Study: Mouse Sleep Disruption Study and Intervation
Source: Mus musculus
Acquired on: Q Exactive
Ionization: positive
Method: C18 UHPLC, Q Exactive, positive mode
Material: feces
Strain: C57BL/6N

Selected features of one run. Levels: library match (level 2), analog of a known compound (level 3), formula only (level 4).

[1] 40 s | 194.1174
58.066/17 "C3H8N+ (C8H8O2 lost)"
70.065/6 "C4H8N+ (C7H8O2 lost)"
72.081/3 "C4H10N+ (C7H6O2 lost)"
86.096/3 "C5H12N+ (C6H4O2 lost)"
89.060/26
107.049/4 "C7H7O+ (C4H9NO lost)"
117.033/3 "C8H5O+ (C3H11NO lost)"
133.086/7
135.044/50 "C8H7O2+ (C3H9N lost)"
136.047/4
138.066/2
141.970/4
145.028/15
148.112/2 "C10H14N+ (CH2O2 lost)"
149.012/3
149.059/3 "C9H9O2+ (C2H7N lost)"
149.071/3
153.054/3
167.034/3
170.973/5
177.055/28
194.117/100 "C11H16NO2+ (precursor)"
Result: The ion is C11H16NO2+.
Possible structures for C11H16NO2 [M]+ (probability): (4-carboxyphenyl)methyl-trimethylazanium, C[N+](C)(C)Cc1ccc(C(=O)O)cc1 0.10; other 0.90

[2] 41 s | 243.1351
70.065/20 "C4H8N+ (C7H11NO4 lost)"
72.081/16 "C4H10N+ (C7H9NO4 lost)"
83.060/11 "C4H7N2+ (C7H12O4 lost)"
84.044/46 "C4H6NO+ (C7H13NO3 lost)"
84.081/23 "C5H10N+ (C6H9NO4 lost)"
86.096/100 "C5H12N+ (C6H7NO4 lost)"
87.100/7
112.051/4
124.039/4 "C6H6NO2+ (C5H13NO2 lost)"
129.102/35 "C6H13N2O+ (C5H6O3 lost)"
132.102/45 "C6H14NO2+ (C5H5NO2 lost)"
141.102/7 "C7H13N2O+ (C4H6O3 lost)"
165.091/12 "C10H13O2+ (CH6N2O2 lost)"
183.029/4
197.129/38 "C10H17N2O2+ (CH2O2 lost)"
197.164/10
224.091/13
225.039/4
225.160/34
Result: The ion is C11H19N2O4+. Class: Carboxylic acids and derivatives.

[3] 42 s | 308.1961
69.070/1 "C5H9+"
70.065/5 "C4H8N+"
72.081/4 "C4H10N+"
84.044/3 "C4H6NO+"
84.081/4 "C5H10N+"
86.097/7 "C5H12N+"
123.079/2 "C6H9N3+•"
129.102/3 "C6H13N2O+ (C10H13NO2 lost)"
130.086/1 "C6H12NO2+ (C10H14N2O lost)"
137.107/12 "C8H13N2+ (C8H13NO3 lost)"
138.053/1
211.104/1
220.180/2 "C13H22N3+ (C3H4O3 lost)"
221.164/4 "C13H21N2O+ (C3H5NO2 lost)"
225.063/1
262.191/2 "C15H24N3O+ (CH2O2 lost)"
264.207/13 "C15H26N3O+ (CO2 lost)"
265.209/1
266.185/7 "C14H24N3O2+ (C2H2O lost)"
267.188/1
290.186/1 "C16H24N3O2+ (H2O lost)"
308.196/100 "C16H26N3O3+ (precursor)"
Result: The ion is C16H26N3O3+.

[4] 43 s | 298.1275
70.065/5 "C4H8N+"
84.081/5 "C5H10N+"
87.031/7
91.054/9 "C7H7+"
108.044/5 "C6H6NO+ (C8H14O5 lost)"
120.081/38 "C8H10N+ (C6H10O6 lost)"
130.065/8 "C9H8N+ (C5H12O6 lost)"
131.058/19
132.081/18 "C9H10N+ (C5H10O6 lost)"
136.076/6 "C8H10NO+ (C6H10O5 lost)"
144.081/9 "C10H10N+ (C4H10O6 lost)"
156.081/8 "C11H10N+ (C3H10O6 lost)"
166.086/12 "C9H12NO2+ (C5H8O4 lost)"
198.091/6 "C13H12NO+ (CH8O5 lost)"
216.102/11 "C13H14NO2+ (CH6O4 lost)"
234.112/83 "C13H16NO3+ (CH2O2 + H2O lost)"
235.115/15
252.122/12 "C13H18NO4+ (CH2O2 lost)"
262.107/42 "C14H16NO4+ (2 H2O lost)"
263.111/7
280.117/100 "C14H18NO5+ (H2O lost)"
281.120/16
Result: Likely formula C14H19NO6 ([M+H]+, ion C14H20NO6+). Class: Carboxylic acids and derivatives.
Possible structures for C14H19NO6 [M+H]+ (probability): O=C(O)C(Cc1ccccc1)NCC1(O)OCC(O)C1O 0.24; O=C(O)C(Cc1ccccc1)NCC(=O)C(O)C(O)CO 0.19; other 0.57

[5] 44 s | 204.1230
60.045/23 "C2H6NO+ (C7H12O3 lost)"
69.070/34 "C5H9+ (C4H9NO4 lost)"
84.960/7
86.096/100 "C5H12N+ (C4H6O4 lost)"
87.100/7
90.055/20 "C3H8NO2+ (C6H10O2 lost)"
100.039/77 "C4H6NO2+ (C5H12O2 lost)"
101.023/14 "C4H5O3+ (C5H13NO lost)"
118.050/10 "C4H8NO3+ (C5H10O lost)"
126.055/14 "C6H8NO2+ (C3H10O2 lost)"
128.951/16
130.050/10 "C5H8NO3+ (C4H10O lost)"
132.102/14 "C6H14NO2+ (C3H4O2 lost)"
139.982/13
146.060/15
146.961/8
163.940/20
168.102/21 "C9H14NO2+ (2 H2O lost)"
181.951/14
186.112/88 "C9H16NO3+ (H2O lost)"
188.070/16
204.123/13 "C9H18NO4+ (precursor)"
Result: The ion is C9H18NO4+.

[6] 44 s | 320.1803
60.045/11 "C2H6NO+"
70.065/30 "C4H8N+"
72.081/27 "C4H10N+"
74.060/30 "C3H8NO+"
84.044/20 "C4H6NO+"
84.081/26 "C5H10N+"
86.097/87 "C5H12N+"
98.060/19 "C5H8NO+"
104.053/23
108.044/21 "C6H6NO+"
110.071/17 "C5H8N3+"
116.071/100 "C5H10NO2+"
132.102/35 "C6H14NO2+ (C7H12N2O4 lost)"
143.082/74 "C6H11N2O2+ (C7H15NO4 lost)"
158.099/11
161.092/81 "C6H13N2O3+ (C7H13NO3 lost)"
169.134/18 "C9H17N2O+ (C4H9NO5 lost)"
189.087/88 "C7H13N2O4+ (C6H13NO2 lost)"
203.121/11
221.129/33 "C12H17N2O2+ (CH9NO4 lost)"
233.150/19 "C10H21N2O4+ (C3H5NO2 lost)"
267.134/74 "C13H19N2O4+ (2 H2O + NH3 lost)"
Result: Likely formula C13H25N3O6 ([M+H]+, ion C13H26N3O6+). Class: Carboxylic acids and derivatives.
Possible structures for C13H25N3O6 [M+H]+ (probability): Ser-Thr-Ile, CCC(C)C(NC(=O)C(NC(=O)C(N)CO)C(C)O)C(=O)O 0.08; Ser-Thr-Leu, CC(C)CC(NC(=O)C(NC(=O)C(N)CO)C(C)O)C(=O)O 0.06; other 0.86

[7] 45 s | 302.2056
70.065/10 "C4H8N+"
72.081/53 "C4H10N+"
84.081/9 "C5H10N+"
86.096/100 "C5H12N+"
87.100/5
102.091/36 "C5H12NO+"
116.070/11 "C5H10NO2+ (C9H18N2O2 lost)"
123.117/9 "C9H15+ (C5H13N3O4 lost)"
132.065/4 "C5H10NO3+ (C9H18N2O lost)"
138.077/5 "C4H12NO4+ (C10H16N2 lost)"
143.118/4 "C7H15N2O+ (C7H13NO3 lost)"
159.113/5 "C7H15N2O2+ (C7H13NO2 lost)"
185.165/77 "C10H21N2O+ (C4H7NO3 lost)"
186.168/9
203.138/10 "C9H19N2O3+ (C5H9NO lost)"
213.160/25 "C11H21N2O2+ (C3H7NO2 lost)"
214.163/5
219.969/5
Result: Likely formula C14H27N3O4 ([M+H]+, ion C14H28N3O4+). Class: Polypeptides.
Possible structures for C14H27N3O4 [M+H]+ (probability): Ile-Val-Ala, CCC(C)C(N)C(=O)NC(C(=O)NC(C)C(=O)O)C(C)C 0.06; Val-Ile-Ala, CCC(C)C(NC(=O)C(N)C(C)C)C(=O)NC(C)C(=O)O 0.04; other 0.90

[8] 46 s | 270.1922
70.065/12 "C4H8N+"
72.081/5 "C4H10N+ (C8H14N4O2 lost)"
84.081/8 "C5H10N+ (C7H14N4O2 lost)"
86.097/19 "C5H12N+ (C7H12N4O2 lost)"
98.060/7 "C5H8NO+ (C7H16N4O lost)"
110.072/4 "C5H8N3+ (C7H16N2O2 lost)"
112.076/18 "C6H10NO+ (C6H14N4O lost)"
183.149/24 "C10H19N2O+ (C2H5N3O lost)"
211.144/80 "C11H19N2O2+ (CH5N3 lost)"
212.148/11
253.165/16 "C12H21N4O2+ (NH3 lost)"
270.192/100 "C12H24N5O2+ (precursor)"
Result: Likely formula C12H23N5O2 ([M+H]+, ion C12H24N5O2+). Class: Carboxylic acids and derivatives.
Possible structures for C12H23N5O2 [M+H]+ (probability): cyclo(L-Leu-Arg), CC(C)CC1NC(=O)C(CCCNC(=N)N)NC1=O 0.19; CCC(C)C1NC(=O)C(CCCNC(=N)N)NC1=O (in silico) 0.07; other 0.74

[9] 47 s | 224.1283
58.066/15 "C3H8N+ (C9H10O3 lost)"
60.081/7 "C3H10N+ (C9H8O3 lost)"
70.065/8 "C4H8N+ (C8H10O3 lost)"
79.054/7 "C6H7+ (C6H11NO3 lost)"
84.081/7 "C5H10N+ (C7H8O3 lost)"
91.054/4 "C7H7+ (C5H11NO3 lost)"
93.070/31 "C7H9+ (C5H9NO3 lost)"
113.964/12
119.049/5 "C8H7O+ (C4H11NO2 lost)"
121.065/19 "C8H9O+ (C4H9NO2 lost)"
137.964/5
141.958/9
155.010/6
155.974/22
156.983/6
159.969/9
165.055/48 "C9H9O3+ (C3H9N lost)"
166.058/5
177.956/13
200.972/18
201.974/4
224.128/100 "C12H18NO3+ (precursor)"
Result: The ion is C12H18NO3+.

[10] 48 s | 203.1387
60.045/24 "C2H6NO+ (C7H13NO2 lost)"
69.070/14 "C5H9+ (C4H10N2O3 lost)"
70.065/18 "C4H8N+ (C5H11NO3 lost)"
72.081/63 "C4H10N+ (C5H9NO3 lost)"
82.065/10 "C5H8N+ (C4H11NO3 lost)"
84.045/8 "C4H6NO+ (C5H13NO2 lost)"
84.960/9
86.096/63 "C5H12N+ (C4H7NO3 lost)"
100.039/38 "C4H6NO2+ (C5H13NO lost)"
101.023/8 "C4H5O3+ (C5H14N2 lost)"
116.070/20 "C5H10NO2+ (C4H9NO lost)"
126.055/15 "C6H8NO2+ (C3H11NO lost)"
128.951/10
132.102/100 "C6H14NO2+ (C3H5NO lost)"
138.055/10
139.982/15
140.053/8
143.118/19 "C7H15N2O+ (C2H4O2 lost)"
148.977/8
168.102/18 "C9H14NO2+ (H2O + NH3 lost)"
186.058/32
186.112/45 "C9H16NO3+ (NH3 lost)"
Result: The ion is C9H19N2O3+. Class: Carboxylic acids and derivatives.

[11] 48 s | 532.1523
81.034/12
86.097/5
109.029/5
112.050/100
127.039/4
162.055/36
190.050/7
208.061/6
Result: No confident match or formula.

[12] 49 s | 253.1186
57.070/11 "C4H9+ (C8H8N2O4 lost)"
58.065/5
60.045/71 "C2H6NO+ (C10H11NO3 lost)"
69.070/12 "C5H9+ (C7H8N2O4 lost)"
70.065/16 "C4H8N+ (C8H9NO4 lost)"
72.081/6 "C4H10N+ (C8H7NO4 lost)"
84.081/17 "C5H10N+ (C7H7NO4 lost)"
86.096/6 "C5H12N+ (C7H5NO4 lost)"
87.044/5
104.107/33
120.081/78 "C8H10N+ (C4H7NO4 lost)"
121.084/11
136.062/5
140.034/81
148.112/17
162.055/5
166.086/100 "C9H12NO2+ (C3H5NO2 lost)"
167.090/11
195.065/6
195.113/48 "C10H15N2O2+ (C2H2O2 lost)"
207.113/26 "C11H15N2O2+ (CH2O2 lost)"
253.118/16 "C12H17N2O4+ (precursor)"
Result: Formula C12H16N2O4, ion [M+H]+. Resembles Ser-phe (NC(CO)C(=O)NC(Cc1ccccc1)C(=O)O) but not peak for peak; possibly an isomer. (Organic acids and derivatives / Carboxylic acids and derivatives)

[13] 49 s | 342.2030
60.045/5 "C2H6NO+"
70.065/58 "C4H8N+"
72.081/12 "C4H10N+"
84.044/5 "C4H6NO+"
84.081/29 "C5H10N+"
86.097/52 "C5H12N+"
97.028/6 "C5H5O2+"
105.034/30 "C7H5O+"
110.071/57 "C5H8N3+"
116.071/54 "C5H10NO2+"
129.102/6 "C6H13N2O+"
155.081/5 "C7H11N2O2+ (C9H17NO3 lost)"
156.077/28 "C6H10N3O2+ (C10H18O3 lost)"
163.075/48 "C10H11O2+ (C6H17N3O3 lost)"
183.112/9 "C9H15N2O2+ (C7H13NO3 lost)"
196.060/11 "C9H10NO4+ (C7H18N2O lost)"
211.108/9 "C10H15N2O3+ (C6H13NO2 lost)"
215.137/8
228.134/23 "C10H18N3O3+ (C6H10O2 lost)"
296.196/31 "C15H26N3O3+ (CH2O2 lost)"
335.703/6
342.202/100 "C16H28N3O5+ (precursor)"
Result: The ion is C16H28N3O5+.

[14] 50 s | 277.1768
60.045/4 "C2H6NO+"
70.065/9 "C4H8N+"
82.065/8 "C5H8N+ (C7H17NO5 lost)"
84.081/14 "C5H10N+ (C7H15NO5 lost)"
86.096/29 "C5H12N+ (C7H13NO5 lost)"
100.076/62 "C5H10NO+ (C7H15NO4 lost)"
118.086/100 "C5H12NO2+ (C7H13NO3 lost)"
130.086/8 "C6H12NO2+ (C6H13NO3 lost)"
132.102/9 "C6H14NO2+ (C6H11NO3 lost)"
143.118/4 "C7H15N2O+ (C5H10O4 lost)"
189.123/9 "C8H17N2O3+ (C4H8O2 lost)"
213.923/9
253.880/4
259.165/10 "C12H23N2O4+ (H2O lost)"
277.176/47 "C12H25N2O5+ (precursor)"
Result: Likely formula C12H24N2O5 ([M+H]+, ion C12H25N2O5+). Class: Carboxylic acids and derivatives.

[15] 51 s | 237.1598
72.081/64 "C4H10N+ (C9H11NO2 lost)"
84.081/5 "C5H10N+ (C8H11NO2 lost)"
120.081/5 "C8H10N+ (C5H11NO2 lost)"
121.065/14 "C8H9O+ (C5H12N2O lost)"
132.048/4
149.060/46 "C9H9O2+ (C4H12N2 lost)"
150.063/5
172.943/4
175.122/4 "C11H15N2+ (C2H6O2 lost)"
178.072/8
192.066/5
213.923/7
220.133/100 "C13H18NO2+ (NH3 lost)"
221.137/19
237.160/64 "C13H21N2O2+ (precursor)"
Result: Likely formula C13H20N2O2 ([M+H]+, ion C13H21N2O2+).
Possible structures for C13H20N2O2 [M+H]+ (probability): N-(4-aminobutyl)-3-(4-hydroxyphenyl)propanimidic acid, NCCCCNC(=O)CCc1ccc(O)cc1 0.25; NCCCCNC(=O)CCc1cccc(O)c1 (in silico) 0.10; N-(4-aminobutyl)-3-(2-hydroxyphenyl)propanamide, NCCCCNC(=O)CCc1ccccc1O 0.08; other 0.57

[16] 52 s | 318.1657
70.066/10 "C4H8N+"
72.081/22 "C4H10N+"
74.060/9 "C3H8NO+"
84.044/14 "C4H6NO+"
84.081/7 "C5H10N+"
86.096/76 "C5H12N+"
101.071/15 "C4H9N2O+"
102.055/15 "C4H8NO2+"
116.071/13 "C5H10NO2+"
124.039/9 "C6H6NO2+ (C7H18N2O4 lost)"
132.102/50 "C6H14NO2+ (C7H10N2O4 lost)"
141.066/63 "C6H9N2O2+ (C7H15NO4 lost)"
143.118/17 "C7H15N2O+ (C6H9NO5 lost)"
158.092/11 "C6H12N3O2+ (C7H12O4 lost)"
159.076/51 "C6H11N2O3+ (C7H13NO3 lost)"
173.128/100 "C8H17N2O2+ (C5H7NO4 lost)"
174.132/9
186.086/12 "C7H12N3O3+ (C6H12O3 lost)"
187.071/36 "C7H11N2O4+ (C6H13NO2 lost)"
189.124/10 "C8H17N2O3+ (C5H7NO3 lost)"
201.123/37 "C9H17N2O3+ (C4H7NO3 lost)"
247.127/8 "C10H19N2O5+ (C3H5NO lost)"
Result: Likely formula C13H23N3O6 ([M+H]+, ion C13H24N3O6+).

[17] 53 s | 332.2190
72.081/61 "C4H10N+"
84.044/5 "C4H6NO+"
84.081/4 "C5H10N+"
85.029/4 "C4H5O2+"
86.097/100 "C5H12N+"
87.100/7
89.071/5 "C3H9N2O+"
127.086/4 "C6H11N2O+"
132.102/5 "C6H14NO2+"
141.102/6 "C7H13N2O+ (C8H17NO4 lost)"
149.060/23 "C9H9O2+ (C6H21N3O3 lost)"
154.097/4 "C7H12N3O+ (C8H18O4 lost)"
169.097/5 "C8H13N2O2+ (C7H17NO3 lost)"
185.165/58 "C10H21N2O+ (C5H9NO4 lost)"
186.124/23 "C8H16N3O2+ (C7H14O3 lost)"
186.169/7
199.180/14 "C11H23N2O+ (C4H7NO4 lost)"
200.103/5 "C8H14N3O3+ (C7H16O2 lost)"
213.160/20 "C11H21N2O2+ (C4H9NO3 lost)"
214.119/6 "C9H16N3O3+ (C6H14O2 lost)"
215.139/6 "C10H19N2O3+ (C5H11NO2 lost)"
314.207/4 "C15H28N3O4+ (H2O lost)"
Result: Likely formula C15H29N3O5 ([M+H]+, ion C15H30N3O5+).
Possible structures for C15H29N3O5 [M+H]+ (probability): Leu-Val-Thr, CC(C)CC(N)C(=O)NC(C(=O)NC(C(=O)O)C(C)O)C(C)C 0.09; Ile-Val-Thr, CCC(C)C(N)C(=O)NC(C(=O)NC(C(=O)O)C(C)O)C(C)C 0.03; other 0.88

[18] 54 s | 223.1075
58.066/15 "C3H8N+ (C8H7NO3 lost)"
79.054/5 "C6H7+ (C5H8N2O3 lost)"
91.054/5 "C7H7+ (C4H8N2O3 lost)"
93.070/16 "C7H9+ (C4H6N2O3 lost)"
113.964/5
119.049/15 "C8H7O+ (C3H8N2O2 lost)"
120.081/100 "C8H10N+ (C3H5NO3 lost)"
121.065/11 "C8H9O+ (C3H6N2O2 lost)"
121.084/10
141.958/4
155.974/9
156.983/4
159.969/5
165.055/25 "C9H9O3+ (C2H6N2 lost)"
166.086/64 "C9H12NO2+ (C2H3NO lost)"
167.090/6
177.102/20 "C10H13N2O+ (CH2O2 lost)"
177.956/7
178.122/11
200.972/8
223.111/6
Result: C11H14N2O3, [M+H]+: Glycyl-L-phenylalanine or an isomer (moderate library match). NCC(=O)NC(Cc1ccccc1)C(=O)O. (Organic acids and derivatives / Carboxylic acids and derivatives)

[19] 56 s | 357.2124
70.065/82 "C4H8N+"
83.060/5 "C4H7N2+"
84.044/5 "C4H6NO+"
84.081/18 "C5H10N+"
86.097/100 "C5H12N+"
110.072/6 "C5H8N3+"
116.071/21 "C5H10NO2+"
120.081/7 "C8H10N+"
129.102/17 "C6H13N2O+"
131.118/14 "C6H15N2O+"
132.102/16 "C6H14NO2+"
150.054/5 "C8H8NO2+"
178.050/4 "C9H8NO3+ (C7H21N3O2 lost)"
180.114/5 "C9H14N3O+ (C7H15NO4 lost)"
181.097/8 "C9H13N2O2+ (C7H16N2O3 lost)"
196.060/15 "C9H10NO4+ (C7H19N3O lost)"
208.109/7
209.092/14 "C10H13N2O3+ (C6H16N2O2 lost)"
242.149/24 "C11H20N3O3+ (C5H9NO2 lost)"
244.130/5 "C10H18N3O4+ (C6H11NO lost)"
245.112/38 "C10H17N2O5+ (C6H12N2 lost)"
339.203/13 "C16H27N4O4+ (H2O lost)"
Result: Likely formula C16H28N4O5 ([M+H]+, ion C16H29N4O5+).

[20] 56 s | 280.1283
70.065/7 "C4H8N+"
72.081/14 "C4H10N+"
84.081/18 "C5H10N+ (C8H8N2O4 lost)"
86.097/13 "C5H12N+ (C8H6N2O4 lost)"
87.055/14 "C3H7N2O+ (C10H11NO3 lost)"
108.044/6 "C6H6NO+ (C7H12N2O3 lost)"
116.071/11 "C5H10NO2+ (C8H8N2O2 lost)"
120.081/100 "C8H10N+ (C5H8N2O4 lost)"
124.087/18 "C6H10N3+ (C7H8O4 lost)"
129.102/7 "C6H13N2O+ (C7H5NO3 lost)"
130.086/12 "C6H12NO2+ (C7H6N2O2 lost)"
149.023/18 "C8H5O3+ (C5H13N3O lost)"
156.011/14
165.055/11 "C9H9O3+ (C4H9N3O lost)"
175.086/19 "C10H11N2O+ (C3H7NO3 lost)"
177.102/75 "C10H13N2O+ (C3H5NO3 lost)"
183.065/6 "C9H11O4+ (C4H7N3 lost)"
200.070/28 "C12H10NO2+ (CH8N2O2 lost)"
204.044/30
205.097/15 "C11H13N2O2+ (C2H5NO2 lost)"
221.092/7 "C11H13N2O3+ (C2H5NO lost)"
246.076/15
Result: Likely formula C13H17N3O4 ([M+H]+, ion C13H18N3O4+). Class: Carboxylic acids and derivatives.
Possible structures for C13H17N3O4 [M+H]+ (probability): asparaginyl-phenylalanine, NC(=O)CC(N)C(=O)NC(Cc1ccccc1)C(=O)O 0.12; Gly-Phe-Gly, NCC(=O)NC(Cc1ccccc1)C(=O)NCC(=O)O 0.05; other 0.83

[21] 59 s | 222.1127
58.066/15 "C3H8N+ (C9H8O3 lost)"
91.054/5 "C7H7+ benzyl/tropylium"
119.049/19 "C8H7O+ (C4H9NO2 lost)"
120.081/100 "C8H10N+ phenylalanine immonium"
135.044/5 "C8H7O2+ (C4H9NO lost)"
163.039/7 "C9H7O3+ (C3H9N lost)"
166.086/69 "C9H12NO2+ (C3H4O lost)"
177.102/25
178.123/16 "C11H16NO+ (CO2 lost)"
222.112/34 "C12H16NO3+ (precursor)"
Result: C12H15NO3, [M+H]+, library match (level 2). SMILES CCC(=O)NC(Cc1ccccc1)C(=O)O Stereochemistry is not determined.

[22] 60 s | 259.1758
70.065/7 "C4H8N+ (C7H15N3O3 lost)"
72.081/20 "C4H10N+ (C7H13N3O3 lost)"
84.081/7 "C5H10N+ (C6H13N3O3 lost)"
86.097/37 "C5H12N+ (C6H11N3O3 lost)"
100.076/11 "C5H10NO+ (C6H13N3O2 lost)"
101.071/6 "C4H9N2O+ (C7H14N2O2 lost)"
116.071/6 "C5H10NO2+ (C6H13N3O lost)"
129.066/13 "C5H9N2O2+ (C6H14N2O lost)"
132.102/28 "C6H14NO2+ (C5H9N3O lost)"
142.098/3 "C6H12N3O+ (C5H11NO2 lost)"
143.118/14 "C7H15N2O+ (C4H8N2O2 lost)"
154.123/19 "C9H16NO+ (C2H7N3O2 lost)"
160.108/71 "C6H14N3O2+ (C5H9NO lost)"
161.111/7
189.123/19 "C8H17N2O3+ (C3H6N2 lost)"
199.144/8 "C10H19N2O2+ (CH4N2O lost)"
200.128/69 "C10H18NO3+ (CH5N3 lost)"
201.131/7
242.150/16 "C11H20N3O3+ (NH3 lost)"
259.176/100 "C11H23N4O3+ (precursor)"
Result: Likely formula C11H22N4O3 ([M+H]+, ion C11H23N4O3+).
Possible structures for C11H22N4O3 [M+H]+ (probability): CC(C)C(NC(=O)CCCCNC(=N)N)C(=O)O (in silico) 0.19; other 0.81

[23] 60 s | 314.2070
70.065/61 "C4H8N+"
72.081/55 "C4H10N+"
84.081/7 "C5H10N+"
86.096/13 "C5H12N+"
105.033/13 "C7H5O+"
110.071/7 "C5H8N3+"
116.071/74 "C5H10NO2+ (C10H18N2O2 lost)"
149.060/100 "C9H9O2+ (C6H19N3O2 lost)"
171.076/8 "C7H11N2O3+ (C8H17NO lost)"
171.149/34 "C9H19N2O+ (C6H9NO3 lost)"
199.144/14 "C10H19N2O2+ (C5H9NO2 lost)"
215.139/38 "C10H19N2O3+ (C5H9NO lost)"
268.097/7
297.181/12 "C15H25N2O4+ (NH3 lost)"
Result: Likely formula C15H27N3O4 ([M+H]+, ion C15H28N3O4+).

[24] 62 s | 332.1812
70.065/5 "C4H8N+"
72.081/22 "C4H10N+"
84.045/4 "C4H6NO+"
84.081/6 "C5H10N+"
86.097/100 "C5H12N+"
87.100/5
102.055/11 "C4H8NO2+"
116.071/4 "C5H10NO2+"
132.102/15 "C6H14NO2+"
149.060/32 "C9H9O2+ (C5H17N3O4 lost)"
155.081/12 "C7H11N2O2+ (C7H15NO4 lost)"
173.092/15 "C7H13N2O3+ (C7H13NO3 lost)"
183.076/4 "C8H11N2O3+ (C6H15NO3 lost)"
185.165/15 "C10H21N2O+ (C4H5NO5 lost)"
187.108/21 "C8H15N2O3+ (C6H11NO3 lost)"
199.180/19 "C11H23N2O+ (C3H3NO5 lost)"
201.087/12 "C8H13N2O4+ (C6H13NO2 lost)"
201.123/5 "C9H17N2O3+ (C5H9NO3 lost)"
213.159/6 "C11H21N2O2+ (C3H5NO4 lost)"
215.103/5 "C9H15N2O4+ (C5H11NO2 lost)"
227.176/7 "C12H23N2O2+ (C2H3NO4 lost)"
Result: Likely formula C14H25N3O6 ([M+H]+, ion C14H26N3O6+).

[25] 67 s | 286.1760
69.070/4 "C5H9+"
70.065/83 "C4H8N+"
72.081/40 "C4H10N+"
84.045/6 "C4H6NO+"
84.081/20 "C5H10N+"
84.960/7
86.097/66 "C5H12N+"
95.086/6 "C7H11+ (C6H13N3O4 lost)"
116.071/100 "C5H10NO2+ (C8H14N2O2 lost)"
126.065/5
126.091/10 "C7H12NO+ (C6H12N2O3 lost)"
127.087/58 "C6H11N2O+ (C7H13NO3 lost)"
129.102/6 "C6H13N2O+ (C7H11NO3 lost)"
130.086/6 "C6H12NO2+ (C7H12N2O2 lost)"
133.875/4
143.118/9 "C7H15N2O+ (C6H9NO3 lost)"
144.102/8 "C7H14NO2+ (C6H10N2O2 lost)"
155.081/37 "C7H11N2O2+ (C6H13NO2 lost)"
173.092/58 "C7H13N2O3+ (C6H11NO lost)"
199.037/8
206.082/5
229.154/10 "C11H21N2O3+ (C2H3NO lost)"
Result: Likely formula C13H23N3O4 ([M+H]+, ion C13H24N3O4+).
Possible structures for C13H23N3O4 [M+H]+ (probability): Gly-Pro-Ile, CCC(C)C(NC(=O)C1CCCN1C(=O)CN)C(=O)O 0.15; Gly-Pro-Leu, CC(C)CC(NC(=O)C1CCCN1C(=O)CN)C(=O)O 0.10; other 0.75
